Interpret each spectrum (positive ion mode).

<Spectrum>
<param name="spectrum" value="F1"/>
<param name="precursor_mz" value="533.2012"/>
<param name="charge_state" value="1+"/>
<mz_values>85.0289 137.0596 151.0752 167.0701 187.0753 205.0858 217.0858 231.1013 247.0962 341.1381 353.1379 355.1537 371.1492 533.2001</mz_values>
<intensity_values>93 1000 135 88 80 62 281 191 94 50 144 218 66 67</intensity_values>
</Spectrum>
Composition C27H33O11+; not identified further. Observed at 273 s.
Peak assignments: 533.2001 C27H33O11+ (precursor); 371.1492 C21H23O6+; 355.1537 C21H23O5+; 353.1379 C21H21O5+; 341.1381 C20H21O5+; 247.0962 C14H15O4+; 231.1013 C14H15O3+; 217.0858 C13H13O3+; 205.0858 C12H13O3+; 187.0753 C12H11O2+; 167.0701 C9H11O3+; 151.0752 C9H11O2+; 137.0596 C8H9O2+; 85.0289 C4H5O2+

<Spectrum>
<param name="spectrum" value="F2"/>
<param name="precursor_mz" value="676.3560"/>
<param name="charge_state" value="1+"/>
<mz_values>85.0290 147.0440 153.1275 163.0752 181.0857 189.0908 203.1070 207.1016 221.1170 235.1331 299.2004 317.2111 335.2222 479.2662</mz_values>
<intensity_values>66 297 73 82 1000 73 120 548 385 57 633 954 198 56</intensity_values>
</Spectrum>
C32H54NO14+; most likely C32H50O14 as [M+NH4]+. No structure assigned. Class: Prenol lipids. Observed at 275 s.
Peak assignments: 479.2662 C26H39O8+; 335.2222 C20H31O4+; 317.2111 C20H29O3+; 299.2004 C20H27O2+; 235.1331 C14H19O3+; 221.1170 C13H17O3+; 207.1016 C12H15O3+; 203.1070 C13H15O2+; 189.0908 C12H13O2+; 181.0857 C10H13O3+; 163.0752 C10H11O2+; 153.1275 C10H17O+; 147.0440 C9H7O2+; 85.0290 C4H5O2+

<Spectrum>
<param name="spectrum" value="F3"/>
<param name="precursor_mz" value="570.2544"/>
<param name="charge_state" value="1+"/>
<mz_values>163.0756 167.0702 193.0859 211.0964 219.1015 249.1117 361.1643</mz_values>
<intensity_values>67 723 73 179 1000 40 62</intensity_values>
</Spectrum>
C27H40NO12+; most likely C27H36O12 as [M+NH4]+. No structure assigned. Observed at 275 s.
Peak assignments: 361.1643 C20H25O6+; 249.1117 C14H17O4+; 219.1015 C13H15O3+; 211.0964 C11H15O4+; 193.0859 C11H13O3+; 167.0702 C9H11O3+; 163.0756 C10H11O2+

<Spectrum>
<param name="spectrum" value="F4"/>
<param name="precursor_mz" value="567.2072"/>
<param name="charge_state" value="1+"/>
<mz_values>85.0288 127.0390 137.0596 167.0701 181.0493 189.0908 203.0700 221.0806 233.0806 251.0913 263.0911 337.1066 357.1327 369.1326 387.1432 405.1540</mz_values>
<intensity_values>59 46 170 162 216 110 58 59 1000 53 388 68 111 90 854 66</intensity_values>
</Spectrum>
C27H35O13+; most likely C27H34O13 as [M+H]+. No structure assigned. Class: Lignan glycosides. Observed at 278 s.
Peak assignments: 405.1540 C21H25O8+; 387.1432 C21H23O7+; 369.1326 C21H21O6+; 357.1327 C20H21O6+; 263.0911 C14H15O5+; 251.0913 C13H15O5+; 233.0806 C13H13O4+; 221.0806 C12H13O4+; 203.0700 C12H11O3+; 189.0908 C12H13O2+; 181.0493 C9H9O4+; 167.0701 C9H11O3+; 137.0596 C8H9O2+; 127.0390 C6H7O3+; 85.0288 C4H5O2+
Ranked candidates for C27H34O13 [M+H]+: Fraxiresinol 1-O-glucoside, COc1cc(C2OCC3(OC4OC(CO)C(O)C(O)C4O)C(c4cc(OC)c(O)c(OC)c4)OCC23)ccc1O 0.19; COc1cc(CC2C(=O)OCC2C(O)c2cc(OC)c(OC3OC(CO)C(O)C(O)C3O)c(OC)c2)ccc1O 0.03; other 0.78

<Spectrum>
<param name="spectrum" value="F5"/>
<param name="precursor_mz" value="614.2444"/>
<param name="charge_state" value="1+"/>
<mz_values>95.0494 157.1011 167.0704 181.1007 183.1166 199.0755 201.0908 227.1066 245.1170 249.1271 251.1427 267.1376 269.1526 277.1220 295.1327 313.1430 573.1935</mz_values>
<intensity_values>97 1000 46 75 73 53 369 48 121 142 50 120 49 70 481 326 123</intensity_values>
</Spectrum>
C28H40NO14+; most likely C28H36O14 as [M+NH4]+. No structure assigned. Observed at 282 s.
Peak assignments: 313.1430 C19H21O4+; 295.1327 C19H19O3+; 277.1220 C19H17O2+; 269.1526 C18H21O2+; 267.1376 C18H19O2+; 251.1427 C18H19O+; 249.1271 C18H17O+; 245.1170 C15H17O3+; 227.1066 C15H15O2+; 201.0908 C13H13O2+; 199.0755 C13H11O2+; 183.1166 C14H15+; 181.1007 C14H13+; 167.0704 C9H11O3+; 157.1011 C12H13+; 95.0494 C6H7O+

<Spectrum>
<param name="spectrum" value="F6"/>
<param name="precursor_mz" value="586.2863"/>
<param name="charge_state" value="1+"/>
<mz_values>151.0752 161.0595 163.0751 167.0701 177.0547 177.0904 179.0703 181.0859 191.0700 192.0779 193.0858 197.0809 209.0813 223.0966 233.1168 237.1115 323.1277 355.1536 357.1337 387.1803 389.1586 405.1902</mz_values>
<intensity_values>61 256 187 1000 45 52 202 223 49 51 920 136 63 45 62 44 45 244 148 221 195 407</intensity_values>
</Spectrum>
C28H44NO12+; most likely C28H40O12 as [M+NH4]+. No structure assigned. Class: Lignan glycosides. Observed at 282 s.
Peak assignments: 405.1902 C22H29O7+; 237.1115 C13H17O4+; 233.1168 C14H17O3+; 223.0966 C12H15O4+; 209.0813 C11H13O4+; 197.0809 C10H13O4+; 193.0858 C11H13O3+; 191.0700 C11H11O3+; 181.0859 C10H13O3+; 179.0703 C10H11O3+; 177.0904 C11H13O2+; 177.0547 C10H9O3+; 167.0701 C9H11O3+; 163.0751 C10H11O2+; 161.0595 C10H9O2+; 151.0752 C9H11O2+
Ranked candidates for C28H40O12 [M+NH4]+: COc1cc(CC(CO)C(COC2OC(C)C(O)C(O)C2O)Cc2cc(OC)c(O)c(OC)c2)cc(OC)c1O 0.45; other 0.55

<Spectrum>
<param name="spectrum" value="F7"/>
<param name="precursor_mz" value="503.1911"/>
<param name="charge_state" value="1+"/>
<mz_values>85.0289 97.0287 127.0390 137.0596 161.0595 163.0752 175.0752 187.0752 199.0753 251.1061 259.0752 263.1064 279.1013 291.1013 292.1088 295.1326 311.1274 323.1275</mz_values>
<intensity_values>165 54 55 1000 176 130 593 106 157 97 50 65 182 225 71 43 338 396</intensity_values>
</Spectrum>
Composition C26H31O10+; not identified further. Observed at 283 s.
Peak assignments: 323.1275 C20H19O4+; 311.1274 C19H19O4+; 295.1326 C19H19O3+; 291.1013 C19H15O3+; 279.1013 C18H15O3+; 263.1064 C18H15O2+; 259.0752 C18H11O2+; 251.1061 C17H15O2+; 199.0753 C13H11O2+; 187.0752 C12H11O2+; 175.0752 C11H11O2+; 163.0752 C10H11O2+; 161.0595 C10H9O2+; 137.0596 C8H9O2+; 127.0390 C6H7O3+; 97.0287 C5H5O2+; 85.0289 C4H5O2+

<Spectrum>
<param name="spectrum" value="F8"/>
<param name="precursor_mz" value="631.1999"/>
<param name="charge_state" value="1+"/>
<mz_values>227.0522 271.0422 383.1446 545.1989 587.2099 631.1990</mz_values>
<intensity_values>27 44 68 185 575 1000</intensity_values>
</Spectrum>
C29H36NaO14+; most likely C29H36O14 as [M+Na]+. No structure assigned. Observed at 284 s.
Peak assignments: 631.1990 C29H36NaO14+ (precursor); 587.2099 C28H36NaO12+ loss of CO2; 545.1989 C26H34NaO11+ loss of C3H2O3; 271.0422 C9H12NaO8+; 227.0522 C8H12NaO6+

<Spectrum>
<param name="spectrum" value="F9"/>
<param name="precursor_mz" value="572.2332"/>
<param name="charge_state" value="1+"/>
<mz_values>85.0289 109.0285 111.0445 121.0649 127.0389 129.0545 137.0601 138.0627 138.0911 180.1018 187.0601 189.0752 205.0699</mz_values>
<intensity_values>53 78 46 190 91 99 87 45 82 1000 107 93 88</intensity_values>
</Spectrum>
Composition C26H38NO13+; not identified further. Observed at 286 s.
Peak assignments: 205.0699 C8H13O6+; 189.0752 C8H13O5+; 187.0601 C8H11O5+; 180.1018 C10H14NO2+; 138.0911 C8H12NO+; 137.0601 C8H9O2+; 129.0545 C6H9O3+; 127.0389 C6H7O3+; 121.0649 C8H9O+; 111.0445 C6H7O2+; 109.0285 C6H5O2+; 85.0289 C4H5O2+

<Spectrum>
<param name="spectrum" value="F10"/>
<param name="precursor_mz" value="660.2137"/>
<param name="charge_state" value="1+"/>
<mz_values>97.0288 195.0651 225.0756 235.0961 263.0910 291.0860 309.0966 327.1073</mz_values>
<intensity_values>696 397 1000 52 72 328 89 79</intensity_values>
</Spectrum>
C28H38NO17+; most likely C28H34O17 as [M+NH4]+. No structure assigned. Observed at 287 s.
Peak assignments: 327.1073 C15H19O8+; 309.0966 C15H17O7+; 291.0860 C15H15O6+; 263.0910 C14H15O5+; 235.0961 C13H15O4+; 225.0756 C11H13O5+; 195.0651 C10H11O4+; 97.0288 C5H5O2+
Ranked candidates for C28H34O17 [M+NH4]+: COc1cc(C(=O)OCC2(O)COC(OC3C(Oc4ccc(O)c(C(=O)O)c4)OC(CO)C(O)C3O)C2O)cc(OC)c1OC (in silico) 0.14; COc1cc(C(=O)O)ccc1OC1OC(CO)C(O)C(O)C1OC1OCC(O)(COC(=O)c2cc(OC)c(O)c(OC)c2)C1O 0.05; other 0.81

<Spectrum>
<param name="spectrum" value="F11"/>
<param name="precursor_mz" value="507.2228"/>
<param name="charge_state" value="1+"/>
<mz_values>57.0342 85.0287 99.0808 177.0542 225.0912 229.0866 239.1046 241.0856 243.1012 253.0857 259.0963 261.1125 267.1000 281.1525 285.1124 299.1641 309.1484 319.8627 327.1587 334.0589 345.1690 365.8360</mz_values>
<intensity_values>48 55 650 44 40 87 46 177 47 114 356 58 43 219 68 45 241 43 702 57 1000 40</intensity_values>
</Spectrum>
C26H35O10+; most likely C26H34O10 as [M+H]+. No structure assigned. Observed at 290 s.
Peak assignments: 345.1690 C20H25O5+; 327.1587 C20H23O4+; 309.1484 C20H21O3+; 299.1641 C19H23O3+; 285.1124 C17H17O4+; 281.1525 C19H21O2+; 261.1125 C15H17O4+; 259.0963 C15H15O4+; 253.0857 C16H13O3+; 243.1012 C15H15O3+; 241.0856 C15H13O3+; 229.0866 C14H13O3+; 225.0912 C15H13O2+; 177.0542 C10H9O3+; 99.0808 C6H11O+; 85.0287 C4H5O2+; 57.0342 C3H5O+

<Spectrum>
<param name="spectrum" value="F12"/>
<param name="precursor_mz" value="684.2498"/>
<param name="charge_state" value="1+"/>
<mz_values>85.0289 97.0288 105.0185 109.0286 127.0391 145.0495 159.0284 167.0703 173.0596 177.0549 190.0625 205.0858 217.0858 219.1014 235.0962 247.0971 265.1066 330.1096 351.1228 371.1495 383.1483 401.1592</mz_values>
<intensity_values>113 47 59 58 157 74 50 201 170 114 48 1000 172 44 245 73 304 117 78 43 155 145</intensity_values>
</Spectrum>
C31H42NO16+; most likely C31H38O16 as [M+NH4]+. No structure assigned. Observed at 293 s.
Peak assignments: 401.1592 C22H25O7+; 383.1483 C22H23O6+; 371.1495 C21H23O6+; 351.1228 C21H19O5+; 330.1096 C18H18O6+•; 265.1066 C14H17O5+; 247.0971 C14H15O4+; 235.0962 C13H15O4+; 219.1014 C13H15O3+; 217.0858 C13H13O3+; 205.0858 C12H13O3+; 177.0549 C10H9O3+; 173.0596 C11H9O2+; 167.0703 C9H11O3+; 159.0284 C6H7O5+; 145.0495 C6H9O4+; 127.0391 C6H7O3+; 109.0286 C6H5O2+; 105.0185 C3H5O4+; 97.0288 C5H5O2+; 85.0289 C4H5O2+
Ranked candidates for C31H38O16 [M+NH4]+: COc1cc(C2OCC3C(c4cc(OC)c(OC5OC(COC(=O)CC(=O)O)C(O)C(O)C5O)c(OC)c4)OCC23)cc(OC)c1O (in silico) 0.22; other 0.78

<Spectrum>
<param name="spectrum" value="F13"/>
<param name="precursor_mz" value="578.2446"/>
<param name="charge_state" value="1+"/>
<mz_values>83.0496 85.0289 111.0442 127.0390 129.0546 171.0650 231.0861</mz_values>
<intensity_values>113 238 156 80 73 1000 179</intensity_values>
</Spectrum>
C25H40NO14+; most likely C25H36O14 as [M+NH4]+. No structure assigned. Class: Organooxygen compounds. Observed at 294 s.
Peak assignments: 231.0861 C10H15O6+; 171.0650 C8H11O4+; 129.0546 C6H9O3+; 127.0390 C6H7O3+; 111.0442 C6H7O2+; 85.0289 C4H5O2+; 83.0496 C5H7O+

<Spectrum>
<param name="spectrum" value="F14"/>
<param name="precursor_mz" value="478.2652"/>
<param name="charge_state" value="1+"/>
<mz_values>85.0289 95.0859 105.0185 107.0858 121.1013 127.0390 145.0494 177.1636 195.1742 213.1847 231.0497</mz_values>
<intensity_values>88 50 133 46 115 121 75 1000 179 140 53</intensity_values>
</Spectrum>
C22H40NO10+; most likely C22H36O10 as [M+NH4]+. No structure assigned. Observed at 294 s.
Peak assignments: 231.0497 C9H11O7+; 213.1847 C13H25O2+; 195.1742 C13H23O+; 177.1636 C13H21+; 145.0494 C6H9O4+; 127.0390 C6H7O3+; 121.1013 C9H13+; 107.0858 C8H11+; 105.0185 C3H5O4+; 95.0859 C7H11+; 85.0289 C4H5O2+

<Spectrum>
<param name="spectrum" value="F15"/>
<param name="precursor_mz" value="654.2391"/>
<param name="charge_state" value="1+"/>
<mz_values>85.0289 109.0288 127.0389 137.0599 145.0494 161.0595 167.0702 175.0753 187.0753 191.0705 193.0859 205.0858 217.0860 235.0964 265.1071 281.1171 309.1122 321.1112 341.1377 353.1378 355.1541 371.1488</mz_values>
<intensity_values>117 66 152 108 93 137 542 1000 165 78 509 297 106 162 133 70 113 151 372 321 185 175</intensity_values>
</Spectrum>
C30H40NO15+; most likely C30H36O15 as [M+NH4]+. No structure assigned. Observed at 295 s.
Peak assignments: 371.1488 C21H23O6+; 355.1541 C21H23O5+; 353.1378 C21H21O5+; 341.1377 C20H21O5+; 321.1112 C20H17O4+; 309.1122 C19H17O4+; 281.1171 C18H17O3+; 265.1071 C14H17O5+; 235.0964 C13H15O4+; 217.0860 C13H13O3+; 205.0858 C12H13O3+; 193.0859 C11H13O3+; 191.0705 C11H11O3+; 187.0753 C12H11O2+; 175.0753 C11H11O2+; 167.0702 C9H11O3+; 161.0595 C10H9O2+; 145.0494 C6H9O4+; 137.0599 C8H9O2+; 127.0389 C6H7O3+; 109.0288 C6H5O2+; 85.0289 C4H5O2+

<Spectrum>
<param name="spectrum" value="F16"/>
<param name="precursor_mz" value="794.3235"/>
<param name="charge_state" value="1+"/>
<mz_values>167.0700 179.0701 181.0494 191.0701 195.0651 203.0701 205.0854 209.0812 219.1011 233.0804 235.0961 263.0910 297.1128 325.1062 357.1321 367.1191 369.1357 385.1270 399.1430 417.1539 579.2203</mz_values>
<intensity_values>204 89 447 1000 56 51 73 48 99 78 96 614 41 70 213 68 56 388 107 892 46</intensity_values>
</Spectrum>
C38H52NO17+; most likely C38H48O17 as [M+NH4]+. No structure assigned. Observed at 297 s.
Peak assignments: 417.1539 C22H25O8+; 399.1430 C22H23O7+; 385.1270 C21H21O7+; 367.1191 C21H19O6+; 357.1321 C20H21O6+; 325.1062 C19H17O5+; 297.1128 C18H17O4+; 263.0910 C14H15O5+; 235.0961 C13H15O4+; 233.0804 C13H13O4+; 219.1011 C13H15O3+; 209.0812 C11H13O4+; 205.0854 C12H13O3+; 203.0701 C12H11O3+; 195.0651 C10H11O4+; 191.0701 C11H11O3+; 181.0494 C9H9O4+; 179.0701 C10H11O3+; 167.0700 C9H11O3+

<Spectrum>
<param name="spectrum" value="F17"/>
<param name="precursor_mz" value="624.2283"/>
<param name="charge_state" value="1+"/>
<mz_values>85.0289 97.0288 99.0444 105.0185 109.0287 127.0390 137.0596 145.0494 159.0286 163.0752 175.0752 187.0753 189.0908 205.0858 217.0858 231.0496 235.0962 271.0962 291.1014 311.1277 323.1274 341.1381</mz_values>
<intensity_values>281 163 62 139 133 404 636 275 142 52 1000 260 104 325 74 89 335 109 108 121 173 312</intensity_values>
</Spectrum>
C29H38NO14+; most likely C29H34O14 as [M+NH4]+. No structure assigned. Observed at 300 s.
Peak assignments: 341.1381 C20H21O5+; 323.1274 C20H19O4+; 311.1277 C19H19O4+; 291.1014 C19H15O3+; 271.0962 C16H15O4+; 235.0962 C13H15O4+; 231.0496 C9H11O7+; 217.0858 C13H13O3+; 205.0858 C12H13O3+; 189.0908 C12H13O2+; 187.0753 C12H11O2+; 175.0752 C11H11O2+; 163.0752 C10H11O2+; 159.0286 C6H7O5+; 145.0494 C6H9O4+; 137.0596 C8H9O2+; 127.0390 C6H7O3+; 109.0287 C6H5O2+; 105.0185 C3H5O4+; 99.0444 C5H7O2+; 97.0288 C5H5O2+; 85.0289 C4H5O2+
Ranked candidates for C29H34O14 [M+NH4]+: COc1cc(C2OCC3C(c4ccc(OC5OC(COC(=O)CC(=O)O)C(O)C(O)C5O)c(OC)c4)OCC23)ccc1O (in silico) 0.15; other 0.85

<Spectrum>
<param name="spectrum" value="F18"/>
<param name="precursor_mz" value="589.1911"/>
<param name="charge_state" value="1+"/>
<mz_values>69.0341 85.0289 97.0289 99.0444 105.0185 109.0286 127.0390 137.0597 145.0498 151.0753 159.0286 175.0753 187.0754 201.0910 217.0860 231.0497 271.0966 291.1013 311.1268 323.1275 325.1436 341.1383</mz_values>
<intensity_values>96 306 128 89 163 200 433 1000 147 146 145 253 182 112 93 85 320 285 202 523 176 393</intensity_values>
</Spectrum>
Composition C29H33O13+; not identified further. Observed at 301 s.
Peak assignments: 341.1383 C20H21O5+; 325.1436 C20H21O4+; 323.1275 C20H19O4+; 311.1268 C19H19O4+; 291.1013 C19H15O3+; 271.0966 C16H15O4+; 231.0497 C9H11O7+; 217.0860 C13H13O3+; 201.0910 C13H13O2+; 187.0754 C12H11O2+; 175.0753 C11H11O2+; 159.0286 C6H7O5+; 151.0753 C9H11O2+; 145.0498 C6H9O4+; 137.0597 C8H9O2+; 127.0390 C6H7O3+; 109.0286 C6H5O2+; 105.0185 C3H5O4+; 99.0444 C5H7O2+; 97.0289 C5H5O2+; 85.0289 C4H5O2+; 69.0341 C4H5O+

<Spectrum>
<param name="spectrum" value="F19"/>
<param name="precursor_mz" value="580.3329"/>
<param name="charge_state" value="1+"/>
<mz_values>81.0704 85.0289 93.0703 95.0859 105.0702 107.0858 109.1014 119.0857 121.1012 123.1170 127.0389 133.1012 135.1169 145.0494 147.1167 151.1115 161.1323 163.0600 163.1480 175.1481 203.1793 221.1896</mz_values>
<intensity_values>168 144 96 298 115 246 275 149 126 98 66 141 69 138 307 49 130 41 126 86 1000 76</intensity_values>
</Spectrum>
C27H50NO12+; most likely C27H46O12 as [M+NH4]+. No structure assigned. Class: Prenol lipids. Observed at 304 s.
Peak assignments: 221.1896 C15H25O+; 203.1793 C15H23+; 175.1481 C13H19+; 163.1480 C12H19+; 163.0600 C6H11O5+; 161.1323 C12H17+; 151.1115 C10H15O+; 147.1167 C11H15+; 145.0494 C6H9O4+; 135.1169 C10H15+; 133.1012 C10H13+; 127.0389 C6H7O3+; 123.1170 C9H15+; 121.1012 C9H13+; 119.0857 C9H11+; 109.1014 C8H13+; 107.0858 C8H11+; 105.0702 C8H9+; 95.0859 C7H11+; 93.0703 C7H9+; 85.0289 C4H5O2+; 81.0704 C6H9+

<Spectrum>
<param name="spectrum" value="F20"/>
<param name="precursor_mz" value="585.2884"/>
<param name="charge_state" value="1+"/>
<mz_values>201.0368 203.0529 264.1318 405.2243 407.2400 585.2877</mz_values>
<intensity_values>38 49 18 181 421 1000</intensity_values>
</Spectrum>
C27H46NaO12+; most likely C27H46O12 as [M+Na]+. No structure assigned. Observed at 304 s.
Peak assignments: 585.2877 C27H46NaO12+ (precursor); 407.2400 C21H36NaO6+; 405.2243 C21H34NaO6+; 203.0529 C6H12NaO6+; 201.0368 C6H10NaO6+

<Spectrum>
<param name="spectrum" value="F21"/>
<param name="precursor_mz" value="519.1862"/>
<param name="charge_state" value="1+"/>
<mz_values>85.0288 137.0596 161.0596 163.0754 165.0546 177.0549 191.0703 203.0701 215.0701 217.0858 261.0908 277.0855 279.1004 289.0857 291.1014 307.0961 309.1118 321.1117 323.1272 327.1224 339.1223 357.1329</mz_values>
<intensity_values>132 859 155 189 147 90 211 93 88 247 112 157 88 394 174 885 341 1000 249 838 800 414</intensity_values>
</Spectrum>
Composition C26H31O11+; not identified further. Observed at 306 s.
Peak assignments: 357.1329 C20H21O6+; 339.1223 C20H19O5+; 327.1224 C19H19O5+; 323.1272 C20H19O4+; 321.1117 C20H17O4+; 309.1118 C19H17O4+; 307.0961 C19H15O4+; 291.1014 C19H15O3+; 279.1004 C18H15O3+; 277.0855 C18H13O3+; 261.0908 C18H13O2+; 217.0858 C13H13O3+; 215.0701 C13H11O3+; 203.0701 C12H11O3+; 191.0703 C11H11O3+; 177.0549 C10H9O3+; 165.0546 C9H9O3+; 163.0754 C10H11O2+; 161.0596 C10H9O2+; 137.0596 C8H9O2+; 85.0288 C4H5O2+

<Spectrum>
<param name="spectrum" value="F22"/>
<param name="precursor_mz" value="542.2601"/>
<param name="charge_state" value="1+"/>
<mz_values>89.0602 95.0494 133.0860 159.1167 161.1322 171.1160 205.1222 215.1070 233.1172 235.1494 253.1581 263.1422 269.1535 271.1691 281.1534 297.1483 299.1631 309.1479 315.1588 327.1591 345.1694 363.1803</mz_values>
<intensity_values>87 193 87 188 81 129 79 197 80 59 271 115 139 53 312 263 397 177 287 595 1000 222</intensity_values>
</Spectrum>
C26H40NO11+; most likely C26H36O11 as [M+NH4]+. No structure assigned. Observed at 313 s.
Peak assignments: 363.1803 C20H27O6+; 345.1694 C20H25O5+; 315.1588 C19H23O4+; 299.1631 C19H23O3+; 297.1483 C19H21O3+; 281.1534 C19H21O2+; 271.1691 C18H23O2+; 269.1535 C18H21O2+; 263.1422 C19H19O+; 253.1581 C18H21O+; 235.1494 C18H19+; 233.1172 C14H17O3+; 215.1070 C14H15O2+; 205.1222 C13H17O2+; 161.1322 C12H17+; 159.1167 C12H15+; 133.0860 C6H13O3+; 95.0494 C6H7O+; 89.0602 C4H9O2+

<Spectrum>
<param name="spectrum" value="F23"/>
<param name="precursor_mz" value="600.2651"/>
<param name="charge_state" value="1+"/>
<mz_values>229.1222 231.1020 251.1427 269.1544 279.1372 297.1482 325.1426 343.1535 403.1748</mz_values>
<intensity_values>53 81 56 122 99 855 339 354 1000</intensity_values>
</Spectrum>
C28H42NO13+; most likely C28H38O13 as [M+NH4]+. No structure assigned. Observed at 313 s.
Peak assignments: 403.1748 C22H27O7+; 343.1535 C20H23O5+; 325.1426 C20H21O4+; 297.1482 C19H21O3+; 279.1372 C19H19O2+; 269.1544 C18H21O2+; 251.1427 C18H19O+; 231.1020 C14H15O3+; 229.1222 C15H17O2+

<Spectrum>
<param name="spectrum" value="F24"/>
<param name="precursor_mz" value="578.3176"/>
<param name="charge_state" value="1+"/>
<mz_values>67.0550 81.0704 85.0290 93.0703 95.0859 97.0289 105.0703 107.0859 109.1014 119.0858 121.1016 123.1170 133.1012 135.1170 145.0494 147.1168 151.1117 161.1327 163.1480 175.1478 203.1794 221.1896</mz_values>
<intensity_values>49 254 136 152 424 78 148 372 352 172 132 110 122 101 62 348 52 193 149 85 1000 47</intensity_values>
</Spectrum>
C27H48NO12+; most likely C27H44O12 as [M+NH4]+. No structure assigned. Observed at 319 s.
Peak assignments: 221.1896 C15H25O+; 203.1794 C15H23+; 175.1478 C13H19+; 163.1480 C12H19+; 161.1327 C12H17+; 151.1117 C10H15O+; 147.1168 C11H15+; 145.0494 C6H9O4+; 135.1170 C10H15+; 133.1012 C10H13+; 123.1170 C9H15+; 121.1016 C9H13+; 119.0858 C9H11+; 109.1014 C8H13+; 107.0859 C8H11+; 105.0703 C8H9+; 97.0289 C5H5O2+; 95.0859 C7H11+; 93.0703 C7H9+; 85.0290 C4H5O2+; 81.0704 C6H9+; 67.0550 C5H7+

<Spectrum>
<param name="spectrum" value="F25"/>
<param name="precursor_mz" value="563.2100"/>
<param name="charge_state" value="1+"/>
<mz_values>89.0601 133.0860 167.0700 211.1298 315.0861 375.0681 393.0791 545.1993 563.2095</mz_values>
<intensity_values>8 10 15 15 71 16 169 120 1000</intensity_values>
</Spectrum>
C26H36NaO12+; most likely C26H36O12 as [M+Na]+. No structure assigned. Observed at 322 s.
Peak assignments: 563.2095 C26H36NaO12+ (precursor); 545.1993 C26H34NaO11+ loss of H2O; 393.0791 C16H18NaO10+; 375.0681 C16H16NaO9+; 315.0861 C17H15O6+; 211.1298 C10H20NaO3+; 167.0700 C9H11O3+; 133.0860 C6H13O3+; 89.0601 C4H9O2+

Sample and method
Organism or sample type: Teucrium scorodonia
Mass spectrometer: Orbitrap Fusion
Material: flower
Setting: botanical garden, adult live plants
Study: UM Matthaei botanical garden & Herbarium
Tags: Plant peptides
